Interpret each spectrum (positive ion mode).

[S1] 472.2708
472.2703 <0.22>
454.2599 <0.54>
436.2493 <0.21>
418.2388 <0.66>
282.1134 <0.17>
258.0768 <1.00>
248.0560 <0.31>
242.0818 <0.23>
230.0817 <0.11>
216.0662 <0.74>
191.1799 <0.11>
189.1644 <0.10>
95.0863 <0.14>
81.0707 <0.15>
Ion formula C27H38NO6+; adduct and structure open. RT = 428 s.
Annotated peaks: 81.0707 C6H9+; 95.0863 C7H11+; 189.1644 C14H21+; 191.1799 C14H23+; 216.0662 C12H10NO3+; 230.0817 C13H12NO3+; 242.0818 C14H12NO3+; 248.0560 C12H10NO5+; 258.0768 C14H12NO4+; 282.1134 C17H16NO3+; 418.2388 C27H32NO3+ loss of 3 H2O; 436.2493 C27H34NO4+ loss of 2 H2O; 454.2599 C27H36NO5+ loss of H2O; 472.2703 C27H38NO6+ precursor

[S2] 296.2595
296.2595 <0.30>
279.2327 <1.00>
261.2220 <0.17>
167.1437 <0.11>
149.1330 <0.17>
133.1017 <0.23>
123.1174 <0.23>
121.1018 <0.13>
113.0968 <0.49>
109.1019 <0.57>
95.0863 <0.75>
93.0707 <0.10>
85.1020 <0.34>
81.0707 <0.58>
Ion formula C18H34NO2+; adduct and structure open. RT = 429 s.
Annotated peaks: 81.0707 C6H9+; 85.1020 C6H13+; 93.0707 C7H9+; 95.0863 C7H11+; 109.1019 C8H13+; 113.0968 C7H13O+; 121.1018 C9H13+; 123.1174 C9H15+; 133.1017 C10H13+; 149.1330 C11H17+; 167.1437 C11H19O+; 261.2220 C18H29O+ loss of H2O + NH3; 279.2327 C18H31O2+ loss of NH3; 296.2595 C18H34NO2+ precursor

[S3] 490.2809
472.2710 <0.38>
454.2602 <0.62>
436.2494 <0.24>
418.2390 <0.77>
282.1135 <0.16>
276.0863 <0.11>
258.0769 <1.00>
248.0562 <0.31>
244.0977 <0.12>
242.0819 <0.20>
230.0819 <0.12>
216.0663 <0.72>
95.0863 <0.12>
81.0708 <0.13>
Ion formula C27H40NO7+; adduct and structure open. RT = 430 s.
Annotated peaks: 81.0708 C6H9+; 95.0863 C7H11+; 216.0663 C12H10NO3+; 230.0819 C13H12NO3+; 242.0819 C14H12NO3+; 244.0977 C14H14NO3+; 248.0562 C12H10NO5+; 258.0769 C14H12NO4+; 418.2390 C27H32NO3+ loss of H8O4; 436.2494 C27H34NO4+ loss of 3 H2O; 454.2602 C27H36NO5+ loss of 2 H2O; 472.2710 C27H38NO6+ loss of H2O

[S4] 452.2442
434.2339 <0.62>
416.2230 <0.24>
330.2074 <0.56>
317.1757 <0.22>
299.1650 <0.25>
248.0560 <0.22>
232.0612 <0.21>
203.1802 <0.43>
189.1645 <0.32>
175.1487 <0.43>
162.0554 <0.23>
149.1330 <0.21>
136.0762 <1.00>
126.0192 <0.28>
Ion formula C27H34NO5+; adduct and structure open. RT = 430 s.
Annotated peaks: 126.0192 C5H4NO3+; 136.0762 C8H10NO+; 149.1330 C11H17+; 162.0554 C9H8NO2+; 175.1487 C13H19+; 189.1645 C14H21+; 203.1802 C15H23+; 232.0612 C12H10NO4+; 248.0560 C12H10NO5+; 299.1650 C19H23O3+; 317.1757 C19H25O4+; 330.2074 C20H28NO3+; 416.2230 C27H30NO3+ loss of 2 H2O; 434.2339 C27H32NO4+ loss of H2O

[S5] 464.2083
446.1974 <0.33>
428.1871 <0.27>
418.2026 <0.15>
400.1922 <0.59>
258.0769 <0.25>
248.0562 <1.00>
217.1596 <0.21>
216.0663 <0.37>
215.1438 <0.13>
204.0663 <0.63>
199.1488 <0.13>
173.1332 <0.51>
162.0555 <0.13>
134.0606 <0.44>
C27H30NO6+; most likely C27H29NO6 as [M+H]+. No structure assigned. RT = 432 s.
Ranked candidates for C27H29NO6 [M+H]+: 10% CC=CC1C(C(=O)c2c(O)c(-c3ccc(O)cc3)c[nH]c2=O)C=C(C)C2CCC(C(=O)O)CC21; 90% not listed
Annotated peaks: 134.0606 C8H8NO+; 162.0555 C9H8NO2+; 173.1332 C13H17+; 199.1488 C15H19+; 204.0663 C11H10NO3+; 215.1438 C15H19O+; 216.0663 C12H10NO3+; 217.1596 C15H21O+; 248.0562 C12H10NO5+; 258.0769 C14H12NO4+; 400.1922 C26H26NO3+ loss of CH2O2 + H2O; 418.2026 C26H28NO4+ loss of CH2O2; 428.1871 C27H26NO4+ loss of 2 H2O; 446.1974 C27H28NO5+ loss of H2O

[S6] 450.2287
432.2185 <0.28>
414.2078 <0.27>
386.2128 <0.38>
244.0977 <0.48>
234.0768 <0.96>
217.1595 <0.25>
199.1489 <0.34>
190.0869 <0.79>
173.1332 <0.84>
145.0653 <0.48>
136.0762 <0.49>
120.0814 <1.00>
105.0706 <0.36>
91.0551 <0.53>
Best ion formula, uncertain: C27H32NO5+. RT = 434 s.
Annotated peaks: 91.0551 C7H7+; 105.0706 C8H9+; 120.0814 C8H10N+; 136.0762 C8H10NO+; 145.0653 C10H9O+; 173.1332 C13H17+; 190.0869 C11H12NO2+; 199.1489 C15H19+; 217.1595 C15H21O+; 234.0768 C12H12NO4+; 244.0977 C14H14NO3+; 386.2128 C26H28NO2+ loss of CH2O2 + H2O; 414.2078 C27H28NO3+ loss of 2 H2O; 432.2185 C27H30NO4+ loss of H2O

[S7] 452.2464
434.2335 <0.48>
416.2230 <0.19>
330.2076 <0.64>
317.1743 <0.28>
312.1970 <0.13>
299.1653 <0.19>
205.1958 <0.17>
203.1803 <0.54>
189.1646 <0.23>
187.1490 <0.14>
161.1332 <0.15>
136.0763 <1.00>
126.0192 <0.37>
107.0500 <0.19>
Ion formula C27H34NO5+; adduct and structure open. RT = 437 s.
Annotated peaks: 107.0500 C7H7O+; 126.0192 C5H4NO3+; 136.0763 C8H10NO+; 161.1332 C12H17+; 187.1490 C14H19+; 189.1646 C14H21+; 203.1803 C15H23+; 205.1958 C15H25+; 299.1653 C19H23O3+; 312.1970 C20H26NO2+; 330.2076 C20H28NO3+; 416.2230 C27H30NO3+ loss of 2 H2O; 434.2335 C27H32NO4+ loss of H2O

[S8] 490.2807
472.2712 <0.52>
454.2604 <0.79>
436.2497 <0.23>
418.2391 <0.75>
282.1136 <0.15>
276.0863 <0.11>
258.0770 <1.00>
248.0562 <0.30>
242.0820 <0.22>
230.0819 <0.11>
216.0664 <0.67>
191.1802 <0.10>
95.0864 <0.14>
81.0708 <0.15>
C27H40NO7+; most likely C27H39NO7 as [M+H]+. No structure assigned. RT = 437 s.
Annotated peaks: 81.0708 C6H9+; 95.0864 C7H11+; 191.1802 C14H23+; 216.0664 C12H10NO3+; 230.0819 C13H12NO3+; 242.0820 C14H12NO3+; 248.0562 C12H10NO5+; 258.0770 C14H12NO4+; 418.2391 C27H32NO3+ loss of H8O4; 436.2497 C27H34NO4+ loss of 3 H2O; 454.2604 C27H36NO5+ loss of 2 H2O; 472.2712 C27H38NO6+ loss of H2O

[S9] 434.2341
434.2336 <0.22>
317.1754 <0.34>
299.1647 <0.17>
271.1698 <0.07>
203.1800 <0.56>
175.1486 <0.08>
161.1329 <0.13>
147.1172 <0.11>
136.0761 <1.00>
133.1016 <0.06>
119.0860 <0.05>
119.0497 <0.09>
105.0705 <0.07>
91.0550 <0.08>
Ion formula C27H32NO4+; adduct and structure open. May be an in-source fragment of S7. RT = 438 s.
Annotated peaks: 91.0550 C7H7+; 105.0705 C8H9+; 119.0497 C8H7O+; 119.0860 C9H11+; 133.1016 C10H13+; 136.0761 C8H10NO+; 147.1172 C11H15+; 161.1329 C12H17+; 175.1486 C13H19+; 203.1800 C15H23+; 271.1698 C18H23O2+; 299.1647 C19H23O3+; 317.1754 C19H25O4+; 434.2336 C27H32NO4+ precursor

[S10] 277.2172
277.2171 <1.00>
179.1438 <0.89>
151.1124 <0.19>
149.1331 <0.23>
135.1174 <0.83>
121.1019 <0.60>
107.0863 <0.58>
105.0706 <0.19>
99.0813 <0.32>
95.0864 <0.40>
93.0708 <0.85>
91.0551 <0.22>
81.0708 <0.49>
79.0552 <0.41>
Ion formula C18H29O2+; adduct and structure open. RT = 439 s.
Annotated peaks: 79.0552 C6H7+; 81.0708 C6H9+; 91.0551 C7H7+; 93.0708 C7H9+; 95.0864 C7H11+; 99.0813 C6H11O+; 105.0706 C8H9+; 107.0863 C8H11+; 121.1019 C9H13+; 135.1174 C10H15+; 149.1331 C11H17+; 151.1124 C10H15O+; 179.1438 C12H19O+ loss of C6H10O; 277.2171 C18H29O2+ precursor

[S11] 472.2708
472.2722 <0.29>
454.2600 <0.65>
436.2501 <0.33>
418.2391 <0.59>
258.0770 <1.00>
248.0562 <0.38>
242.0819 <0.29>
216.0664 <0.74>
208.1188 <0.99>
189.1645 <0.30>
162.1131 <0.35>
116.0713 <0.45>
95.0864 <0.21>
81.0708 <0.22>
Ion formula C27H38NO6+; adduct and structure open. RT = 441 s.
Annotated peaks: 81.0708 C6H9+; 95.0864 C7H11+; 116.0713 C5H10NO2+; 162.1131 C7H16NO3+; 189.1645 C14H21+; 208.1188 C8H18NO5+; 216.0664 C12H10NO3+; 242.0819 C14H12NO3+; 248.0562 C12H10NO5+; 258.0770 C14H12NO4+; 418.2391 C27H32NO3+ loss of 3 H2O; 436.2501 C27H34NO4+ loss of 2 H2O; 454.2600 C27H36NO5+ loss of H2O; 472.2722 C27H38NO6+ precursor

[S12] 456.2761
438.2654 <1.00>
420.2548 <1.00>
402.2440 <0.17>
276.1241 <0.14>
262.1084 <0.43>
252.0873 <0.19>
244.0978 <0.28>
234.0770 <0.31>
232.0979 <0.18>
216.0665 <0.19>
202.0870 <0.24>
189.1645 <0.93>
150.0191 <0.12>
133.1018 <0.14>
Ion formula C27H38NO5+; adduct and structure open. RT = 442 s.
Annotated peaks: 133.1018 C10H13+; 150.0191 C7H4NO3+; 189.1645 C14H21+; 202.0870 C12H12NO2+; 216.0665 C12H10NO3+; 232.0979 C13H14NO3+; 234.0770 C12H12NO4+; 244.0978 C14H14NO3+; 252.0873 C12H14NO5+; 262.1084 C14H16NO4+; 276.1241 C15H18NO4+; 402.2440 C27H32NO2+ loss of 3 H2O; 420.2548 C27H34NO3+ loss of 2 H2O; 438.2654 C27H36NO4+ loss of H2O

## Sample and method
Organism or sample type: Epicoccum nigrum
MS platform: Q Exactive
Preparation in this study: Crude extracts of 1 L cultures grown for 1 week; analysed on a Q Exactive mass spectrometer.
Time: 1 week
Material: crude extract of culture
Setting: dark
Strain: cf0051
Data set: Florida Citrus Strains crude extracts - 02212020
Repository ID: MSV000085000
